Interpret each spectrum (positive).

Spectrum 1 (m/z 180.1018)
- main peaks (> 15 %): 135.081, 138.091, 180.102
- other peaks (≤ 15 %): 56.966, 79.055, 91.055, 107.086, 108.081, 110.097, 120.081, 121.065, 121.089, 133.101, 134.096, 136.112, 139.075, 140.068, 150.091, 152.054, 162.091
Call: Ion formula C10H14NO2+; adduct and structure open. It comes off at 3.7 min.
Annotated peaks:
  120.081 = C8H10N+
  121.089 = C8H11N+•
  135.081 = C9H11O+
  136.112 = C9H14N+
  138.091 = C8H12NO+
  162.091 = C10H12NO+
  180.102 = precursor

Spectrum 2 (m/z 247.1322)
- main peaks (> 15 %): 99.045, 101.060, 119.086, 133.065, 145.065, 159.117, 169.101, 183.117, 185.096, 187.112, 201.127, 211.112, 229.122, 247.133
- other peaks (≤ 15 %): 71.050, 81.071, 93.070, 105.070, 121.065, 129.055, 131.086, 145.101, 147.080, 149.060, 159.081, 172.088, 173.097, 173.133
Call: Ion formula C15H19O3+; adduct and structure open. It comes off at 3.9 min.
Annotated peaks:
  71.050 = C4H7O+
  81.071 = C6H9+
  93.070 = C7H9+
  99.045 = C5H7O2+
  101.060 = C5H9O2+
  105.070 = C8H9+
  119.086 = C9H11+
  121.065 = C8H9O+
  129.055 = C6H9O3+
  131.086 = C10H11+
  133.065 = C9H9O+
  145.065 = C10H9O+
  145.101 = C11H13+
  147.080 = C10H11O+
  149.060 = C9H9O2+
  159.081 = C11H11O+
  159.117 = C12H15+
  169.101 = C13H13+
  172.088 = C12H12O+•
  173.097 = C12H13O+
  173.133 = C13H17+
  183.117 = C14H15+
  185.096 = C13H13O+
  187.112 = C13H15O+
  201.127 = C14H17O+
  211.112 = C15H15O+
  229.122 = C15H17O2+
  247.133 = precursor

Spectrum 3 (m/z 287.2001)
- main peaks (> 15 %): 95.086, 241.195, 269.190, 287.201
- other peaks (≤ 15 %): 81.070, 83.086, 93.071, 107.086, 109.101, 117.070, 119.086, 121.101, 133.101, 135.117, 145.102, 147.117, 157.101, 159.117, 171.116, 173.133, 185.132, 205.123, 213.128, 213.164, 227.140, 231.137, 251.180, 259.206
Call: Ion formula C19H27O2+; adduct and structure open. It comes off at 3.7 min.
Annotated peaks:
  81.070 = C6H9+
  83.086 = C6H11+
  93.071 = C7H9+
  95.086 = C7H11+
  107.086 = C8H11+
  109.101 = C8H13+
  117.070 = C9H9+
  119.086 = C9H11+
  121.101 = C9H13+
  133.101 = C10H13+
  135.117 = C10H15+
  145.102 = C11H13+
  147.117 = C11H15+
  157.101 = C12H13+
  159.117 = C12H15+
  171.116 = C13H15+
  173.133 = C13H17+
  185.132 = C14H17+
  205.123 = C13H17O2+
  213.128 = C15H17O+
  213.164 = C16H21+
  241.195 = C18H25+
  251.180 = C19H23+
  259.206 = C18H27O+
  269.190 = C19H25O+
  287.201 = precursor

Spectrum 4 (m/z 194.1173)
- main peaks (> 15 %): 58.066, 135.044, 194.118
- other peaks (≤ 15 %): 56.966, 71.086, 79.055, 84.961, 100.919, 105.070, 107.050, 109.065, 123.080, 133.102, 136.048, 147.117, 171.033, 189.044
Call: Ion formula C11H16NO2+; adduct and structure open. It comes off at 3.7 min.
Annotated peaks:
  58.066 = C3H8N+
  79.055 = C6H7+
  105.070 = C8H9+
  107.050 = C7H7O+
  133.102 = C10H13+
  135.044 = C8H7O2+
  194.118 = precursor
Ranked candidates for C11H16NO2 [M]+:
  (4-carboxyphenyl)methyl-trimethylazanium, C[N+](C)(C)Cc1ccc(C(=O)O)cc1 (25%)
  (3-carboxyphenyl)methyl-trimethylazanium, C[N+](C)(C)Cc1cccc(C(=O)O)c1 (13%)
  other (62%)

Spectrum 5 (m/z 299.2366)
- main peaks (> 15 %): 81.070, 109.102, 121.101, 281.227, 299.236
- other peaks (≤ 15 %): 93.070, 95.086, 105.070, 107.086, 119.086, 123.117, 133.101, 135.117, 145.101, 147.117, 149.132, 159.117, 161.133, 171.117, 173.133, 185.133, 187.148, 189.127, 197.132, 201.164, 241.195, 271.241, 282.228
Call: Ion formula C21H31O+; adduct and structure open. It comes off at 4.0 min.
Annotated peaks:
  81.070 = C6H9+
  93.070 = C7H9+
  95.086 = C7H11+
  105.070 = C8H9+
  107.086 = C8H11+
  109.102 = C8H13+
  119.086 = C9H11+
  121.101 = C9H13+
  123.117 = C9H15+
  133.101 = C10H13+
  135.117 = C10H15+
  145.101 = C11H13+
  147.117 = C11H15+
  149.132 = C11H17+
  159.117 = C12H15+
  161.133 = C12H17+
  171.117 = C13H15+
  173.133 = C13H17+
  185.133 = C14H17+
  187.148 = C14H19+
  189.127 = C13H17O+
  201.164 = C15H21+
  241.195 = C18H25+
  281.227 = C21H29+
  299.236 = precursor

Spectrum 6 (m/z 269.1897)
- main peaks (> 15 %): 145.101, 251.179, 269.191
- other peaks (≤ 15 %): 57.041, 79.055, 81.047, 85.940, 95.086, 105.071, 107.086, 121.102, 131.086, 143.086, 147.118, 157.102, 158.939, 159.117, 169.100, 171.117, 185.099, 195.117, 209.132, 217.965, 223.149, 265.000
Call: Ion formula C19H25O+; adduct and structure open. It comes off at 3.8 min.
Annotated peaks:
  79.055 = C6H7+
  95.086 = C7H11+
  105.071 = C8H9+
  107.086 = C8H11+
  121.102 = C9H13+
  131.086 = C10H11+
  143.086 = C11H11+
  145.101 = C11H13+
  147.118 = C11H15+
  157.102 = C12H13+
  159.117 = C12H15+
  171.117 = C13H15+
  195.117 = C15H15+
  209.132 = C16H17+
  223.149 = C17H19+
  251.179 = C19H23+
  269.191 = precursor

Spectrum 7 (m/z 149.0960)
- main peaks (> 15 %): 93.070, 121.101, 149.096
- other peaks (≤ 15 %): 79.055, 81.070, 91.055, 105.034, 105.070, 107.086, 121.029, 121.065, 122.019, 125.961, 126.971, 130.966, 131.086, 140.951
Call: Ion formula C10H13O+; adduct and structure open. It comes off at 3.7 min.
Annotated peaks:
  79.055 = C6H7+
  81.070 = C6H9+
  91.055 = C7H7+
  93.070 = C7H9+
  105.034 = C7H5O+
  105.070 = C8H9+
  107.086 = C8H11+
  121.065 = C8H9O+
  121.101 = C9H13+
  131.086 = C10H11+
  149.096 = precursor

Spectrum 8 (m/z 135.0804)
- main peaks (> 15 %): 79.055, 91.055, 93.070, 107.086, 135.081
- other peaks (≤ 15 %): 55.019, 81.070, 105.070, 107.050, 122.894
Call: Ion formula C9H11O+; adduct and structure open. It comes off at 3.7 min.
Annotated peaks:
  55.019 = C3H3O+
  79.055 = C6H7+
  81.070 = C6H9+
  91.055 = C7H7+
  93.070 = C7H9+
  105.070 = C8H9+
  107.050 = C7H7O+
  107.086 = C8H11+
  135.081 = precursor

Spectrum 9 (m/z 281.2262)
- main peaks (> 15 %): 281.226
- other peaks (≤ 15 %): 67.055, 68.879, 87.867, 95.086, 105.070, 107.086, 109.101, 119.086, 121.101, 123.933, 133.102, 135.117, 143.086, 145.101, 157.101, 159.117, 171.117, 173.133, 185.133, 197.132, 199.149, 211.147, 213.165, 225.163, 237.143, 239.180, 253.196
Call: Ion formula C21H29+; adduct and structure open. It comes off at 4.0 min.
Annotated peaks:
  67.055 = C5H7+
  95.086 = C7H11+
  105.070 = C8H9+
  107.086 = C8H11+
  109.101 = C8H13+
  119.086 = C9H11+
  121.101 = C9H13+
  133.102 = C10H13+
  135.117 = C10H15+
  143.086 = C11H11+
  145.101 = C11H13+
  157.101 = C12H13+
  159.117 = C12H15+
  171.117 = C13H15+
  173.133 = C13H17+
  185.133 = C14H17+
  197.132 = C15H17+
  199.149 = C15H19+
  213.165 = C16H21+
  239.180 = C18H23+
  253.196 = C19H25+
  281.226 = precursor

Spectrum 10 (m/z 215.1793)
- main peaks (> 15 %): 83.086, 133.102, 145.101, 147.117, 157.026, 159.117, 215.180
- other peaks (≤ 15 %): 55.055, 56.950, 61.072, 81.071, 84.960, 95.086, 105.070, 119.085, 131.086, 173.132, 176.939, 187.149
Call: Ion formula C16H23+; adduct and structure open. It comes off at 3.6 min.
Annotated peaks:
  55.055 = C4H7+
  81.071 = C6H9+
  83.086 = C6H11+
  95.086 = C7H11+
  105.070 = C8H9+
  119.085 = C9H11+
  131.086 = C10H11+
  133.102 = C10H13+
  145.101 = C11H13+
  147.117 = C11H15+
  159.117 = C12H15+
  187.149 = C14H19+
  215.180 = precursor

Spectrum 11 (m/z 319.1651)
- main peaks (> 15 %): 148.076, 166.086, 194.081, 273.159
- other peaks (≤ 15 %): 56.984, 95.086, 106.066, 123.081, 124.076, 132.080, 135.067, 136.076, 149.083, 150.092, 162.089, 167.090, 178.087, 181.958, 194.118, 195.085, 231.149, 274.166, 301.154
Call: C17H23N2O4+; most likely C17H22N2O4 as [M+H]+. No structure assigned. It comes off at 3.6 min.
Annotated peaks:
  124.076 = C7H10NO+
  148.076 = C9H10NO+
  150.092 = C9H12NO+
  166.086 = C9H12NO2+
  194.081 = C10H12NO3+
  194.118 = C11H16NO2+
  231.149 = C14H19N2O+
  301.154 = C17H21N2O3+

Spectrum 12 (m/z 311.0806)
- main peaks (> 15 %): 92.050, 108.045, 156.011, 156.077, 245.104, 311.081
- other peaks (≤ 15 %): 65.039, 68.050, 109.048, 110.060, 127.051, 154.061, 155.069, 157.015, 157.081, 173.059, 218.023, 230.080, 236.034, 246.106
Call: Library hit: Sulfadimethoxine; C12H14N4O4S; [M+H]+; COc1cc(NS(=O)(=O)c2ccc(N)cc2)nc(OC)n1. Could also be Sulfadoxine (COc1ncnc(NS(=O)(=O)c2ccc(N)cc2)c1OC). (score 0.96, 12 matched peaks). It comes off at 3.6 min.
Annotated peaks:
  65.039 = C5H5+
  92.050 = C6H6N+
  108.045 = C6H6NO+
  110.060 = C6H8NO+
  127.051 = C5H7N2O2+
  154.061 = C6H8N3O2+
  156.011 = C6H6NO2S+
  156.077 = C6H10N3O2+
  218.023 = C6H8N3O4S+
  245.104 = C12H13N4O2+
  311.081 = precursor

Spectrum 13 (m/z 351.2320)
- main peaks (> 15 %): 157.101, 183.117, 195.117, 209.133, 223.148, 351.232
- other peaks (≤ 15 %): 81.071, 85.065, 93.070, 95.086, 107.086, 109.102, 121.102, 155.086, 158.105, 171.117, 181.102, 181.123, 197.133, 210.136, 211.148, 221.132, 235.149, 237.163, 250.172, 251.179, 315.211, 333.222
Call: Ion formula C24H31O2+; adduct and structure open. It comes off at 3.9 min.
Annotated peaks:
  81.071 = C6H9+
  85.065 = C5H9O+
  93.070 = C7H9+
  95.086 = C7H11+
  107.086 = C8H11+
  109.102 = C8H13+
  155.086 = C12H11+
  157.101 = C12H13+
  171.117 = C13H15+
  181.102 = C14H13+
  183.117 = C14H15+
  195.117 = C15H15+
  197.133 = C15H17+
  209.133 = C16H17+
  211.148 = C16H19+
  221.132 = C17H17+
  223.148 = C17H19+
  235.149 = C18H19+
  251.179 = C19H23+
  315.211 = C24H27+
  333.222 = C24H29O+
  351.232 = precursor

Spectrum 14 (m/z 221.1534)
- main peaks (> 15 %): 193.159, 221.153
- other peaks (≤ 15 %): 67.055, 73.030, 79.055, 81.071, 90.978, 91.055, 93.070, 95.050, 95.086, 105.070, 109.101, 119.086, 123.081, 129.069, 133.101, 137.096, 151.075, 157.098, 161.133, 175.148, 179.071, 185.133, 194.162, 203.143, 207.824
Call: Ion formula C14H21O2+; adduct and structure open. It comes off at 3.7 min.
Annotated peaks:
  81.071 = C6H9+
  91.055 = C7H7+
  93.070 = C7H9+
  95.086 = C7H11+
  105.070 = C8H9+
  119.086 = C9H11+
  123.081 = C8H11O+
  133.101 = C10H13+
  151.075 = C9H11O2+
  161.133 = C12H17+
  193.159 = C13H21O+
  203.143 = C14H19O+
  221.153 = precursor

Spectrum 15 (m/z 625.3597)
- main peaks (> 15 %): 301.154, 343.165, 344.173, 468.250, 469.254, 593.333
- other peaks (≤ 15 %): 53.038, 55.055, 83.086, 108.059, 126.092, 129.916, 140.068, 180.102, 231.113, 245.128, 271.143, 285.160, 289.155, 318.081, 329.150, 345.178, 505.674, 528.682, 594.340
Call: C34H49N4O7+; most likely C34H48N4O7 as [M+H]+. No structure assigned. It comes off at 3.8 min.
Annotated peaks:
  55.055 = C4H7+
  83.086 = C6H11+
  126.092 = C7H12NO+
  180.102 = C10H14NO2+
  231.113 = C13H15N2O2+
  285.160 = C17H21N2O2+
  289.155 = C16H21N2O3+
  301.154 = C17H21N2O3+
  329.150 = C18H21N2O4+
  343.165 = C19H23N2O4+
  344.173 = C19H24N2O4+•
  468.250 = C26H34N3O5+
  593.333 = C33H45N4O6+

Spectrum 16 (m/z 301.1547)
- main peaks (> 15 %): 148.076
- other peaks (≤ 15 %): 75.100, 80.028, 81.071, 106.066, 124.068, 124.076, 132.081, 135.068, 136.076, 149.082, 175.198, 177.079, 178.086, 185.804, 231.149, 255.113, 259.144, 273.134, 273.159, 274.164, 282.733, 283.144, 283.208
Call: Ion formula C17H21N2O3+; adduct and structure open. It comes off at 3.5 min.
Annotated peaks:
  124.076 = C7H10NO+
  148.076 = C9H10NO+
  255.113 = C15H15N2O2+
  259.144 = C15H19N2O2+
  273.159 = C16H21N2O2+

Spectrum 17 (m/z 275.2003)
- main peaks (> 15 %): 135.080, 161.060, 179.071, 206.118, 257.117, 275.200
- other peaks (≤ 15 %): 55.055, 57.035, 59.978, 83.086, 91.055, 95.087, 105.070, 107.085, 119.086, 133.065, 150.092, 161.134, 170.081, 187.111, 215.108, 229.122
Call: Ion formula C18H27O2+; adduct and structure open. It comes off at 3.7 min.
Annotated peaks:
  55.055 = C4H7+
  57.035 = C3H5O+
  83.086 = C6H11+
  91.055 = C7H7+
  95.087 = C7H11+
  105.070 = C8H9+
  107.085 = C8H11+
  119.086 = C9H11+
  133.065 = C9H9O+
  135.080 = C9H11O+
  161.060 = C10H9O2+
  161.134 = C12H17+
  275.200 = precursor
Ranked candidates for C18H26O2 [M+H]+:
  1-(4-methoxyphenyl)undec-1-en-3-one, CCCCCCCCC(=O)C=Cc1ccc(OC)cc1 (10%)
  other (90%)

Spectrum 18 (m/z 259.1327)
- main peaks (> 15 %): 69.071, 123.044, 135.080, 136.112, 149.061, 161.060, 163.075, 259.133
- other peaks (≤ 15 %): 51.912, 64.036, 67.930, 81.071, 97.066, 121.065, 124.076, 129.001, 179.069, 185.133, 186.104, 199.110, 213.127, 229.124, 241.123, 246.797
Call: Ion formula C16H19O3+; adduct and structure open. It comes off at 3.7 min.
Annotated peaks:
  69.071 = C5H9+
  81.071 = C6H9+
  97.066 = C6H9O+
  121.065 = C8H9O+
  123.044 = C7H7O2+
  135.080 = C9H11O+
  149.061 = C9H9O2+
  161.060 = C10H9O2+
  163.075 = C10H11O2+
  185.133 = C14H17+
  186.104 = C13H14O+•
  213.127 = C15H17O+
  229.124 = C15H17O2+
  241.123 = C16H17O2+
  259.133 = precursor

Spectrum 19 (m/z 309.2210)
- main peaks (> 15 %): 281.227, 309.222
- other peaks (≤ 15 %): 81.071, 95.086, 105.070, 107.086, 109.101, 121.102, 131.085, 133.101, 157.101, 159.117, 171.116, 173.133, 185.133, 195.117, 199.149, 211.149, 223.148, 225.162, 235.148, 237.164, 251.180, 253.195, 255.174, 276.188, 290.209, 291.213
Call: Formula only (level 4): ion C22H29O+; adduct uncertain. It comes off at 4.0 min.
Annotated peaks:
  81.071 = C6H9+
  95.086 = C7H11+
  105.070 = C8H9+
  107.086 = C8H11+
  109.101 = C8H13+
  121.102 = C9H13+
  133.101 = C10H13+
  157.101 = C12H13+
  159.117 = C12H15+
  171.116 = C13H15+
  173.133 = C13H17+
  185.133 = C14H17+
  195.117 = C15H15+
  199.149 = C15H19+
  211.149 = C16H19+
  223.148 = C17H19+
  235.148 = C18H19+
  237.164 = C18H21+
  251.180 = C19H23+
  253.195 = C19H25+
  276.188 = C21H24+•
  281.227 = C21H29+
  291.213 = C22H27+
  309.222 = precursor

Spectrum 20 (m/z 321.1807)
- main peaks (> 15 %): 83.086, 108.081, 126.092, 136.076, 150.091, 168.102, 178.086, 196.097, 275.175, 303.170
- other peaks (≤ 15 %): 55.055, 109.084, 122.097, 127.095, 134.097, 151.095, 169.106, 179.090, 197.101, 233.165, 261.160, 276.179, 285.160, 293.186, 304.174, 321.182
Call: C17H25N2O4+; most likely C17H24N2O4 as [M+H]+. No structure assigned. It comes off at 3.7 min.
Annotated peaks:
  55.055 = C4H7+
  83.086 = C6H11+
  108.081 = C7H10N+
  126.092 = C7H12NO+
  136.076 = C8H10NO+
  150.091 = C9H12NO+
  168.102 = C9H14NO2+
  178.086 = C10H12NO2+
  196.097 = C10H14NO3+
  233.165 = C14H21N2O+
  261.160 = C15H21N2O2+
  275.175 = C16H23N2O2+
  293.186 = C16H25N2O3+
  303.170 = C17H23N2O3+
  321.182 = precursor

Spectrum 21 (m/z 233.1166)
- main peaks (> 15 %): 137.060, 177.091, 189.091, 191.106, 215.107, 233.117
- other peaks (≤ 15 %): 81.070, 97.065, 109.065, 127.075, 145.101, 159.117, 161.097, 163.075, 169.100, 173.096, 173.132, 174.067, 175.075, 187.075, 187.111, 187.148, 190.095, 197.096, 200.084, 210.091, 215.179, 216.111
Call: Ion formula C14H17O3+; adduct and structure open. It comes off at 3.9 min.
Annotated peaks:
  81.070 = C6H9+
  97.065 = C6H9O+
  109.065 = C7H9O+
  127.075 = C7H11O2+
  137.060 = C8H9O2+
  145.101 = C11H13+
  159.117 = C12H15+
  163.075 = C10H11O2+
  175.075 = C11H11O2+
  177.091 = C11H13O2+
  187.111 = C13H15O+
  189.091 = C12H13O2+
  191.106 = C12H15O2+
  197.096 = C14H13O+
  215.107 = C14H15O2+
  233.117 = precursor

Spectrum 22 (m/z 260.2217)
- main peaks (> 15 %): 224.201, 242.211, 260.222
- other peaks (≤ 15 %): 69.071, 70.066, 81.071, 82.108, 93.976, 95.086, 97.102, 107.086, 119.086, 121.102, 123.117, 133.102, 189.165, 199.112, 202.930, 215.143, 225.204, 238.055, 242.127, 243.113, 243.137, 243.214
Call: C14H30NO3+; most likely C14H29NO3 as [M+H]+. No structure assigned. It comes off at 3.5 min.
Annotated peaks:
  69.071 = C5H9+
  70.066 = C4H8N+
  81.071 = C6H9+
  95.086 = C7H11+
  97.102 = C7H13+
  107.086 = C8H11+
  119.086 = C9H11+
  121.102 = C9H13+
  123.117 = C9H15+
  133.102 = C10H13+
  189.165 = C14H21+
  224.201 = C14H26NO+
  242.211 = C14H28NO2+
  260.222 = precursor

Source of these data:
Species: Rattus norvegicus
Mass spectrometer: Q Exactive
Study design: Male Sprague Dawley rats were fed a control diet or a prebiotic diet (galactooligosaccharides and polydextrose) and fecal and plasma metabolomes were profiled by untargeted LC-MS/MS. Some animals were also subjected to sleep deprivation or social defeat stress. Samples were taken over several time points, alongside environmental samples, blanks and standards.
Sleep: sleep deprivation
Treatment: control diet
Time: time point 3
Material: feces
Latitude and longitude as deposited: 42.06 N, 87.67 W
Strain: Sprague Dawley
Extract: methanol-water methanol-water (1:1)
Method: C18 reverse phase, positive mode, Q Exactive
Data set: ONR Primary - Stool and Plasma
Keywords: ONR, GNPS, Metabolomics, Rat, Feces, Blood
